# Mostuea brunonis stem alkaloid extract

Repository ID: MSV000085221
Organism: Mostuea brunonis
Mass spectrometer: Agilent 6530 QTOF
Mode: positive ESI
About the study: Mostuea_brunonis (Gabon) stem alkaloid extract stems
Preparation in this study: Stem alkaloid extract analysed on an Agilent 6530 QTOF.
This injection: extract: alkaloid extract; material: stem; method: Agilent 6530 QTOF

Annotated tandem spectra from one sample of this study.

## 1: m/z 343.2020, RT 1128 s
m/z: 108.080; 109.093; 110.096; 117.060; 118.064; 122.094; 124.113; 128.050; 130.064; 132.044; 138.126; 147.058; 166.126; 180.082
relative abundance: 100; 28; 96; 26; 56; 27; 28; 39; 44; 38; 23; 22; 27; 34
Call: Ion formula C20H27N2O3+; adduct and structure open. Estimated probability 0.95.
Assigned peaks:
- m/z 108.080 C7H10N+
- m/z 110.096 C7H12N+
- m/z 118.064 C8H8N+
- m/z 128.050 C9H6N+
- m/z 130.064 C9H8N+
- m/z 132.044 C8H6NO+

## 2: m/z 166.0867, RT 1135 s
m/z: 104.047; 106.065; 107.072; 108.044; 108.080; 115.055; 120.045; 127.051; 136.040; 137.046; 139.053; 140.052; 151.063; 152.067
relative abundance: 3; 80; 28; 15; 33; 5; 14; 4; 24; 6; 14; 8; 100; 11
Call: C9H12NO2+; most likely C9H11NO2 as [M+H]+. No structure assigned. Estimated probability 0.96.
Possible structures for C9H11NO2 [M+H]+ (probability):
- 4-(Dimethylamino)benzoic acid, CN(C)c1ccc(C(=O)O)cc1 10%
- none of these 90%
Assigned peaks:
- m/z 106.065 C7H8N+ loss of C2H4O2
- m/z 107.072 C7H9N+•
- m/z 108.044 C6H6NO+ loss of C3H6O
- m/z 108.080 C7H10N+ loss of C2H2O2
- m/z 120.045 C7H6NO+ loss of C2H6O
- m/z 151.063 C8H9NO2+•

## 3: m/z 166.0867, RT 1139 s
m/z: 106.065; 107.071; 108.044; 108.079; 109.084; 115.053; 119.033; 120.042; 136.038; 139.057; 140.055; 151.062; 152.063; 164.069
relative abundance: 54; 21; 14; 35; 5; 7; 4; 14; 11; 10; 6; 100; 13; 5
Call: C9H12NO2+; most likely C9H11NO2 as [M+H]+. No structure assigned. Estimated probability 0.96.
Possible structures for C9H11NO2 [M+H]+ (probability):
- 4-(Dimethylamino)benzoic acid, CN(C)c1ccc(C(=O)O)cc1 10%
- none of these 90%
Assigned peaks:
- m/z 106.065 C7H8N+ loss of C2H4O2
- m/z 108.044 C6H6NO+ loss of C3H6O
- m/z 108.079 C7H10N+ loss of C2H2O2
- m/z 136.038 C7H6NO2+ loss of C2H6
- m/z 151.062 C8H9NO2+•

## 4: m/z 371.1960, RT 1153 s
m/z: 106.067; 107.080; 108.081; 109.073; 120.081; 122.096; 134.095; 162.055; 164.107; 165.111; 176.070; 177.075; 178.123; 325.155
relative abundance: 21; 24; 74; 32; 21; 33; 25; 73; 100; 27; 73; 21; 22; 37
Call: C21H27N2O4+; most likely C21H26N2O4 as [M+H]+. No structure assigned. Likely class: Gelsemium alkaloids. Estimated probability 0.98.
Possible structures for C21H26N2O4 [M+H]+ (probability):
- Humantenirine, CC=C1CNC2CC3(C(=O)N(OC)c4cc(OC)ccc43)C3CC1C2CO3 32%
- CC=C1CN(C)C2CC3(C(=O)N(OC)c4cc(O)ccc43)C3CC1C2CO3 7%
- none of these 61%
Assigned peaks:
- m/z 108.081 C7H10N+
- m/z 120.081 C8H10N+
- m/z 122.096 C8H12N+
- m/z 134.095 C9H12N+
- m/z 162.055 C9H8NO2+
- m/z 164.107 C10H14NO+
- m/z 176.070 C10H10NO2+
- m/z 178.123 C11H16NO+

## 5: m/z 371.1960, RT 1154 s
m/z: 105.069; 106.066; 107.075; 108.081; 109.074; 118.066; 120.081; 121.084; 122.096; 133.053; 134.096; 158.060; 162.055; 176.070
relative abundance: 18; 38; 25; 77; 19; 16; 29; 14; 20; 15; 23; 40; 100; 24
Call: C21H27N2O4+; most likely C21H26N2O4 as [M+H]+. No structure assigned. Estimated probability 0.93.
Assigned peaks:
- m/z 105.069 C8H9+
- m/z 108.081 C7H10N+
- m/z 120.081 C8H10N+
- m/z 122.096 C8H12N+
- m/z 134.096 C9H12N+
- m/z 158.060 C10H8NO+
- m/z 162.055 C9H8NO2+
- m/z 176.070 C10H10NO2+

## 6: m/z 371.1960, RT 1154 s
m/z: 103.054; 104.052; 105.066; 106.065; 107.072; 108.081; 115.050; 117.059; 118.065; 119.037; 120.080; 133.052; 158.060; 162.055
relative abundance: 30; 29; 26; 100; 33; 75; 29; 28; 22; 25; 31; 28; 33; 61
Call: C21H27N2O4+; most likely C21H26N2O4 as [M+H]+. No structure assigned. Estimated probability 0.94.
Assigned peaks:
- m/z 103.054 C8H7+
- m/z 105.066 C3H9N2O2+
- m/z 106.065 C7H8N+
- m/z 107.072 C7H9N+•
- m/z 108.081 C7H10N+
- m/z 115.050 C4H7N2O2+
- m/z 118.065 C8H8N+
- m/z 120.080 C8H10N+
- m/z 133.052 C8H7NO+•
- m/z 158.060 C10H8NO+
- m/z 162.055 C9H8NO2+

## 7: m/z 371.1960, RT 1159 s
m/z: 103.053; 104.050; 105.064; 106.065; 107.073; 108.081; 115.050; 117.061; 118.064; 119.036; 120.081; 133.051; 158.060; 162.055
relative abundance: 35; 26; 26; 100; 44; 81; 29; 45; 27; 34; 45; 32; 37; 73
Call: C21H27N2O4+; most likely C21H26N2O4 as [M+H]+. No structure assigned. Estimated probability 0.94.
Assigned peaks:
- m/z 106.065 C7H8N+
- m/z 107.073 C7H9N+•
- m/z 108.081 C7H10N+
- m/z 115.050 C4H7N2O2+
- m/z 118.064 C8H8N+
- m/z 119.036 C7H5NO+•
- m/z 120.081 C8H10N+
- m/z 133.051 C8H7NO+•
- m/z 158.060 C10H8NO+
- m/z 162.055 C9H8NO2+

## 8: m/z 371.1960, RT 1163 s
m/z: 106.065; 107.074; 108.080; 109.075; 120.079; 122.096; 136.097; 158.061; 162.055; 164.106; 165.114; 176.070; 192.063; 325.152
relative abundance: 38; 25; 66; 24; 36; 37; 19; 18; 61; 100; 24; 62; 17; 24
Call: C21H27N2O4+; most likely C21H26N2O4 as [M+H]+. No structure assigned. Likely class: Gelsemium alkaloids. Estimated probability 0.96.
Possible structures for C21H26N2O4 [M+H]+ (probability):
- Humantenirine, CC=C1CNC2CC3(C(=O)N(OC)c4cc(OC)ccc43)C3CC1C2CO3 32%
- CC=C1CN(C)C2CC3(C(=O)N(OC)c4cc(O)ccc43)C3CC1C2CO3 7%
- none of these 61%
Assigned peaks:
- m/z 106.065 C7H8N+
- m/z 107.074 C7H9N+•
- m/z 108.080 C7H10N+
- m/z 109.075 C6H9N2+
- m/z 122.096 C8H12N+
- m/z 136.097 C5H14NO3+
- m/z 162.055 C9H8NO2+
- m/z 164.106 C10H14NO+
- m/z 165.114 C10H15NO+•
- m/z 176.070 C10H10NO2+
- m/z 325.152 C19H21N2O3+ loss of C2H6O

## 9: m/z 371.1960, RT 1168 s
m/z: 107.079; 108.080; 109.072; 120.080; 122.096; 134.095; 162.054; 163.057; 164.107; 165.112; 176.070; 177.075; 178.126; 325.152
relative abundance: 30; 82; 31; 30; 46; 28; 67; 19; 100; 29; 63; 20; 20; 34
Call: C21H27N2O4+; most likely C21H26N2O4 as [M+H]+. No structure assigned. Likely class: Gelsemium alkaloids. Estimated probability 0.97.
Possible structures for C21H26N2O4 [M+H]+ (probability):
- Humantenirine, CC=C1CNC2CC3(C(=O)N(OC)c4cc(OC)ccc43)C3CC1C2CO3 32%
- CC=C1CN(C)C2CC3(C(=O)N(OC)c4cc(O)ccc43)C3CC1C2CO3 7%
- none of these 61%
Assigned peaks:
- m/z 108.080 C7H10N+
- m/z 120.080 C8H10N+
- m/z 122.096 C8H12N+
- m/z 134.095 C9H12N+
- m/z 162.054 C9H8NO2+
- m/z 164.107 C10H14NO+
- m/z 176.070 C10H10NO2+
- m/z 325.152 C19H21N2O3+ loss of C2H6O

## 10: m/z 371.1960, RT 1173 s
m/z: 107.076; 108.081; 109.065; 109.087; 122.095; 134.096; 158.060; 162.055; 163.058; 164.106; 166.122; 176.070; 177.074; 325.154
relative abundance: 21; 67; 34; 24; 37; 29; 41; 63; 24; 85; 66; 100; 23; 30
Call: C21H27N2O4+; most likely C21H26N2O4 as [M+H]+. No structure assigned. Likely class: Gelsemium alkaloids. Estimated probability 0.96.
Possible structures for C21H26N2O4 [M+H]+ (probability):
- Humantenirine, CC=C1CNC2CC3(C(=O)N(OC)c4cc(OC)ccc43)C3CC1C2CO3 32%
- CC=C1CN(C)C2CC3(C(=O)N(OC)c4cc(O)ccc43)C3CC1C2CO3 7%
- none of these 61%
Assigned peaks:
- m/z 108.081 C7H10N+
- m/z 109.065 C7H9O+
- m/z 122.095 C8H12N+
- m/z 134.096 C9H12N+
- m/z 158.060 C10H8NO+
- m/z 162.055 C9H8NO2+
- m/z 164.106 C10H14NO+
- m/z 166.122 C10H16NO+
- m/z 176.070 C10H10NO2+
- m/z 325.154 C19H21N2O3+ loss of C2H6O

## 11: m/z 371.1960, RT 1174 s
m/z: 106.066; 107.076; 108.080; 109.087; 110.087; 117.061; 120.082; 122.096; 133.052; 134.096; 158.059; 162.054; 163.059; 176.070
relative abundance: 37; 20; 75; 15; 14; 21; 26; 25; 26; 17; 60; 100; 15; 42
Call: C21H27N2O4+; most likely C21H26N2O4 as [M+H]+. No structure assigned. Estimated probability 0.93.
Assigned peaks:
- m/z 108.080 C7H10N+
- m/z 122.096 C8H12N+
- m/z 133.052 C8H7NO+•
- m/z 134.096 C9H12N+
- m/z 158.059 C10H8NO+
- m/z 162.054 C9H8NO2+
- m/z 176.070 C10H10NO2+

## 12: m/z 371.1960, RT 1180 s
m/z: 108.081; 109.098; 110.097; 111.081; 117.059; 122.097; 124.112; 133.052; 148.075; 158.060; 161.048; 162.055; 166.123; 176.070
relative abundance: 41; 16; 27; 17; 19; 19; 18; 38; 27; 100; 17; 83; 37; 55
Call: C21H27N2O4+; most likely C21H26N2O4 as [M+H]+. No structure assigned. Estimated probability 0.92.
Assigned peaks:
- m/z 108.081 C7H10N+
- m/z 110.097 C7H12N+
- m/z 111.081 C7H11O+
- m/z 122.097 C8H12N+
- m/z 124.112 C8H14N+
- m/z 133.052 C8H7NO+•
- m/z 148.075 C9H10NO+
- m/z 158.060 C10H8NO+
- m/z 162.055 C9H8NO2+
- m/z 176.070 C10H10NO2+

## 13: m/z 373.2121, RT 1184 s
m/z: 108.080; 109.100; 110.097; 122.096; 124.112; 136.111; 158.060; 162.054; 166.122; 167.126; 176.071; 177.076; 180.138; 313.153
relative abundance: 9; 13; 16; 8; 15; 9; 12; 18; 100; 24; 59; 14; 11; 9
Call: C21H29N2O4+; most likely C21H28N2O4 as [M+H]+. No structure assigned. Estimated probability 0.96.
Possible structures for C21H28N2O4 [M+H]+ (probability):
- CCC1CNC2CC3(C(=O)N(OC)c4cc(OC)ccc43)C3CC1C2CO3 (in silico) 11%
- none of these 89%
Assigned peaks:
- m/z 108.080 C7H10N+
- m/z 109.100 C8H13+
- m/z 122.096 C8H12N+
- m/z 124.112 C8H14N+
- m/z 136.111 C9H14N+
- m/z 158.060 C10H8NO+
- m/z 162.054 C9H8NO2+
- m/z 166.122 C10H16NO+
- m/z 176.071 C10H10NO2+
- m/z 180.138 C11H18NO+
- m/z 313.153 C18H21N2O3+ loss of C3H8O

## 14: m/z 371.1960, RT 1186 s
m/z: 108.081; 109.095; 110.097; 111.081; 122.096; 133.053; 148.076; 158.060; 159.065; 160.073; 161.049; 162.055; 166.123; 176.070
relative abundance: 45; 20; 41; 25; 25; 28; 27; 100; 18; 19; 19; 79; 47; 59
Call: C21H27N2O4+; most likely C21H26N2O4 as [M+H]+. No structure assigned. Estimated probability 0.92.
Assigned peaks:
- m/z 108.081 C7H10N+
- m/z 110.097 C7H12N+
- m/z 111.081 C7H11O+
- m/z 122.096 C8H12N+
- m/z 148.076 C9H10NO+
- m/z 158.060 C10H8NO+
- m/z 162.055 C9H8NO2+
- m/z 166.123 C10H16NO+
- m/z 176.070 C10H10NO2+

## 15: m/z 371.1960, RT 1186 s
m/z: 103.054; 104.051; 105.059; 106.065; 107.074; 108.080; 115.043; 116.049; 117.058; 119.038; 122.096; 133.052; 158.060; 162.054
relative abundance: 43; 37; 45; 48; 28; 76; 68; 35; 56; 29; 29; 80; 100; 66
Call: C21H27N2O4+; most likely C21H26N2O4 as [M+H]+. No structure assigned. Estimated probability 0.93.
Assigned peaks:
- m/z 103.054 C8H7+
- m/z 106.065 C7H8N+
- m/z 108.080 C7H10N+
- m/z 116.049 C8H6N+
- m/z 117.058 C8H7N+•
- m/z 122.096 C8H12N+
- m/z 133.052 C8H7NO+•
- m/z 158.060 C10H8NO+
- m/z 162.054 C9H8NO2+

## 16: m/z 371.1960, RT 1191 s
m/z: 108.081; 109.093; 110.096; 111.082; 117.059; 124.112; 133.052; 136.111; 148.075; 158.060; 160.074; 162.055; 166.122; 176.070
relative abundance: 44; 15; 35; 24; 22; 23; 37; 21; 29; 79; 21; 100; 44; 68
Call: C21H27N2O4+; most likely C21H26N2O4 as [M+H]+. No structure assigned. Estimated probability 0.91.
Assigned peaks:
- m/z 108.081 C7H10N+
- m/z 110.096 C7H12N+
- m/z 124.112 C8H14N+
- m/z 133.052 C8H7NO+•
- m/z 136.111 C9H14N+
- m/z 148.075 C9H10NO+
- m/z 158.060 C10H8NO+
- m/z 160.074 C10H10NO+
- m/z 162.055 C9H8NO2+
- m/z 166.122 C10H16NO+
- m/z 176.070 C10H10NO2+

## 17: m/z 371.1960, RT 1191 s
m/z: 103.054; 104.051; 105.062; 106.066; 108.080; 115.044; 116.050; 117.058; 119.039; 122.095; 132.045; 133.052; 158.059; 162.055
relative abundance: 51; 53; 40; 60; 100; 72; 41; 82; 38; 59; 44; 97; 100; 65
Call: C21H27N2O4+; most likely C21H26N2O4 as [M+H]+. No structure assigned. Estimated probability 0.93.
Assigned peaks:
- m/z 103.054 C8H7+
- m/z 108.080 C7H10N+
- m/z 116.050 C8H6N+
- m/z 122.095 C8H12N+
- m/z 132.045 C8H6NO+
- m/z 133.052 C8H7NO+•
- m/z 158.059 C10H8NO+
- m/z 162.055 C9H8NO2+

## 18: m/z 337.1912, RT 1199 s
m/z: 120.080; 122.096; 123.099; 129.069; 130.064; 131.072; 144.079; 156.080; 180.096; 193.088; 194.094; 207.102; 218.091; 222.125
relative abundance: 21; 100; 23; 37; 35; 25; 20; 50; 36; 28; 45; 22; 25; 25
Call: Ion formula C21H25N2O2+; adduct and structure open. Estimated probability 1.00.
Assigned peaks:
- m/z 120.080 C8H10N+
- m/z 122.096 C8H12N+
- m/z 129.069 C10H9+
- m/z 130.064 C9H8N+
- m/z 131.072 C9H9N+•
- m/z 156.080 C11H10N+
- m/z 193.088 C14H11N+•

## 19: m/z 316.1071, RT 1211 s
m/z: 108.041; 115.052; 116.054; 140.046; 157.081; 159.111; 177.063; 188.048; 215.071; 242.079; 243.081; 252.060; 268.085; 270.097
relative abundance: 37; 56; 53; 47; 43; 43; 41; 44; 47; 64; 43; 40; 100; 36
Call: No confident match or formula.

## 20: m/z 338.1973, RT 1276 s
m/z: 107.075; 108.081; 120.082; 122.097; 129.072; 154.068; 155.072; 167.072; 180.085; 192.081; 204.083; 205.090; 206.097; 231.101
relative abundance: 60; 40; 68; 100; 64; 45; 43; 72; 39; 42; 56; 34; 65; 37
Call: No annotation.

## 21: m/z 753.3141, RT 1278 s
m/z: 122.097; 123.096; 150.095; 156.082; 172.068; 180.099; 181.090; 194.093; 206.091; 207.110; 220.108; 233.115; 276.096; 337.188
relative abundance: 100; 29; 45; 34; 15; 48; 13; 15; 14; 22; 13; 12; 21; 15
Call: Unassigned.

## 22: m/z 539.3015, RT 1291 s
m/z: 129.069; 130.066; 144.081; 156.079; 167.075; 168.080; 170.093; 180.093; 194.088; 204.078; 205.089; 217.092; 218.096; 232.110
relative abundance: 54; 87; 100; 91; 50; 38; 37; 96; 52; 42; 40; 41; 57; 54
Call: Ion formula C33H39N4O3+; adduct and structure open. Estimated probability 0.90.
Assigned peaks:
- m/z 129.069 C10H9+
- m/z 144.081 C10H10N+
- m/z 156.079 C11H10N+
- m/z 168.080 C12H10N+
- m/z 180.093 C14H12+•
- m/z 204.078 C12H12O3+•
- m/z 218.096 C16H12N+

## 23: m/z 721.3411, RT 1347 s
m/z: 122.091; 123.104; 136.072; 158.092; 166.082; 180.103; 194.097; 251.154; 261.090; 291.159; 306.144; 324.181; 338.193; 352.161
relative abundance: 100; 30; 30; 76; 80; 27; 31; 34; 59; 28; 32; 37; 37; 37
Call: Formula only (level 4): C37H43F3N8O4, [M+H]+.
Assigned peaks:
- m/z 122.091 C3H12N3O2+
- m/z 158.092 C6H12N3O2+
- m/z 180.103 C7H15FNO3+
- m/z 291.159 C18H19N4+
- m/z 306.144 C15H20N3O4+

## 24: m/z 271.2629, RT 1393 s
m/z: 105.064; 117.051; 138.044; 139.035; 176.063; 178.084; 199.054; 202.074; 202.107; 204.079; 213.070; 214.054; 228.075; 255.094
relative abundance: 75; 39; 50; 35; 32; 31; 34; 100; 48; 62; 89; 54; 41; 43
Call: No annotation.

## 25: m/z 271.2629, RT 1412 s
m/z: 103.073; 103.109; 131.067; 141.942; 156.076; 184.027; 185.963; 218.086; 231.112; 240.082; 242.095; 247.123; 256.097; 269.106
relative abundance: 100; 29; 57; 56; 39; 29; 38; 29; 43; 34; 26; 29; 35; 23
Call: No confident match or formula.

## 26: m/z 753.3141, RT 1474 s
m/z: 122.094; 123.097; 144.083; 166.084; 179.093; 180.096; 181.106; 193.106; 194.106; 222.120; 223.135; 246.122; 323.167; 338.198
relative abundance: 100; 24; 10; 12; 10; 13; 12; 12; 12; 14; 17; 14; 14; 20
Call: Unknown.

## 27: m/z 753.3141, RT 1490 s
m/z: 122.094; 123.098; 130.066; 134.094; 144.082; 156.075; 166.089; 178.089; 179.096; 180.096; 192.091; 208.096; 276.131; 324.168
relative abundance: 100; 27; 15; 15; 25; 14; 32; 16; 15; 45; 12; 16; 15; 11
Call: Unknown.

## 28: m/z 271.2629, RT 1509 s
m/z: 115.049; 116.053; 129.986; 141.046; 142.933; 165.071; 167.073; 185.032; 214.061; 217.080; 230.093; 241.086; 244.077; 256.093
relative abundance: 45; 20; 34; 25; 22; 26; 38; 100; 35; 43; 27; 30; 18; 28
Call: No annotation.

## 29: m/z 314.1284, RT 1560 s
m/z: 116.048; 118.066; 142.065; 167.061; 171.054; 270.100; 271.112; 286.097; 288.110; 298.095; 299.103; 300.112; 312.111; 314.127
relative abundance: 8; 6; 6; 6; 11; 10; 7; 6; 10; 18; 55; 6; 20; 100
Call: C20H16N3O+; most likely C20H15N3O as [M+H]+. No structure assigned. Estimated probability 0.94.
Possible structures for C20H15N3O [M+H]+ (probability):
- Angustine, C=Cc1cncc2c(=O)n3c(cc12)-c1[nH]c2ccccc2c1CC3 22%
- O=c1c2cncc3c2c(c2n1CCc1c-2[nH]c2ccccc12)CC3 (in silico) 4%
- none of these 74%
Assigned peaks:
- m/z 116.048 C8H6N+
- m/z 118.066 C8H8N+
- m/z 142.065 C10H8N+
- m/z 171.054 C10H7N2O+
- m/z 286.097 C18H12N3O+ loss of C2H4
- m/z 298.095 C19H12N3O+ loss of CH4
- m/z 299.103 C19H13N3O+•
- m/z 300.112 C19H14N3O+ loss of CH2
- m/z 314.127 precursor
